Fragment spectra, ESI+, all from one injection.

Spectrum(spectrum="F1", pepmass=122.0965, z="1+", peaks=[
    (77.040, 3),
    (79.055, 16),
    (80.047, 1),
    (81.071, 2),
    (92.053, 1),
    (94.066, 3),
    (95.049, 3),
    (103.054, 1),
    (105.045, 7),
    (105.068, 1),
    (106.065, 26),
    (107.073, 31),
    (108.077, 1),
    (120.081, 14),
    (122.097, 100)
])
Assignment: C8H12N+; most likely C8H11N as [M+H]+. No structure assigned. Confidence 1.00. RT 545 s.
Possible structures for C8H11N [M+H]+ (probability): 0.38 2,4,6-Trimethylpyridine, Cc1cc(C)nc(C)c1 | 0.04 2,3,6-trimethylpyridine, Cc1ccc(C)c(C)n1 | 0.58 other
Peaks: 122.097: precursor | 107.073: C7H9N+• | 106.065: C7H8N+ (CH4 lost) | 94.066: C6H8N+ (C2H4 lost) | 81.071: C6H9+ (C2H3N lost) | 79.055: C6H7+ (C2H5N lost)

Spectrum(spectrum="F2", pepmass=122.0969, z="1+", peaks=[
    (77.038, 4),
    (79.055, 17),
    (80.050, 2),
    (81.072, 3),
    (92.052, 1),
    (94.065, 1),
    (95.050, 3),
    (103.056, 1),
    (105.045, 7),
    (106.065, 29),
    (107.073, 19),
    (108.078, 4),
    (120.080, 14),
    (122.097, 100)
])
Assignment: C8H12N+; most likely C8H11N as [M+H]+. No structure assigned. Class: Pyridines and derivatives. Confidence 1.00. RT 546 s.
Possible structures for C8H11N [M+H]+ (probability): 0.38 2,4,6-Trimethylpyridine, Cc1cc(C)nc(C)c1 | 0.04 2,3,6-trimethylpyridine, Cc1ccc(C)c(C)n1 | 0.58 other
Peaks: 122.097: precursor | 107.073: C7H9N+• | 106.065: C7H8N+ (CH4 lost) | 80.050: C5H6N+ (C3H6 lost) | 79.055: C6H7+ (C2H5N lost) | 77.038: C6H5+ (C2H7N lost)

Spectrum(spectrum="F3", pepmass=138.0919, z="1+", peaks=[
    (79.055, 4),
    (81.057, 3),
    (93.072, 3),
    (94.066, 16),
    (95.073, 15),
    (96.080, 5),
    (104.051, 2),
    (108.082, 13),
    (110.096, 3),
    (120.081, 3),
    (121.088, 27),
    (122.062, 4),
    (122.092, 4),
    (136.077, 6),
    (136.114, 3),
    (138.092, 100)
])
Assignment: C8H12NO+; most likely C8H11NO as [M+H]+. No structure assigned. Confidence 0.90. RT 551 s.
Peaks: 138.092: precursor | 121.088: C8H11N+• | 120.081: C8H10N+ (H2O lost) | 110.096: C7H12N+ (CO lost) | 104.051: C7H6N+ (CH6O lost) | 96.080: C6H10N+ (C2H2O lost) | 94.066: C6H8N+ (C2H4O lost) | 79.055: C6H7+ (C2H5NO lost)

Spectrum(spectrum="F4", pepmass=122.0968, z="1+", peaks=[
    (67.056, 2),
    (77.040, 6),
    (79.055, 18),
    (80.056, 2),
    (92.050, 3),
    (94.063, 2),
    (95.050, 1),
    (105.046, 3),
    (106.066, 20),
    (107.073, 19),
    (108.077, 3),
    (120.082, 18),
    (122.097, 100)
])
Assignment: C8H12N+; most likely C8H11N as [M+H]+. No structure assigned. Confidence 1.00. RT 552 s.
Possible structures for C8H11N [M+H]+ (probability): 0.38 2,4,6-Trimethylpyridine, Cc1cc(C)nc(C)c1 | 0.04 2,3,6-trimethylpyridine, Cc1ccc(C)c(C)n1 | 0.58 other
Peaks: 122.097: precursor | 107.073: C7H9N+• | 106.066: C7H8N+ (CH4 lost) | 92.050: C6H6N+ (C2H6 lost) | 79.055: C6H7+ (C2H5N lost) | 77.040: C6H5+ (C2H7N lost)

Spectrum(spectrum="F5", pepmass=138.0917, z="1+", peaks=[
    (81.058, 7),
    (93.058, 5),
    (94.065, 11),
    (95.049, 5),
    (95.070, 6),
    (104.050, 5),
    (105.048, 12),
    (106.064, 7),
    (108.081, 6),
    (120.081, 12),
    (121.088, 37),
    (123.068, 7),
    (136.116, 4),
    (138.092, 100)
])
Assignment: The ion is C8H12NO+. Confidence 1.00. RT 553 s.
Peaks: 138.092: precursor | 123.068: C7H9NO+• | 121.088: C8H11N+• | 120.081: C8H10N+ (H2O lost) | 108.081: C7H10N+ (CH2O lost) | 104.050: C7H6N+ (CH6O lost) | 95.049: C6H7O+ (C2H5N lost) | 94.065: C6H8N+ (C2H4O lost) | 93.058: C6H7N+•

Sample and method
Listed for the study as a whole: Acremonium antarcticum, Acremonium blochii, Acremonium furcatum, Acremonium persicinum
Mass spectrometer: impact HD
Preparation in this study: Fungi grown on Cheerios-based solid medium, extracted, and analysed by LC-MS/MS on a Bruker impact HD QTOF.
Material: fungal culture extract
Medium: Cheerios-based medium
Project: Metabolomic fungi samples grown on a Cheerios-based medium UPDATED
Keywords: Metabolomic, fungi, Microbes, Cheerios
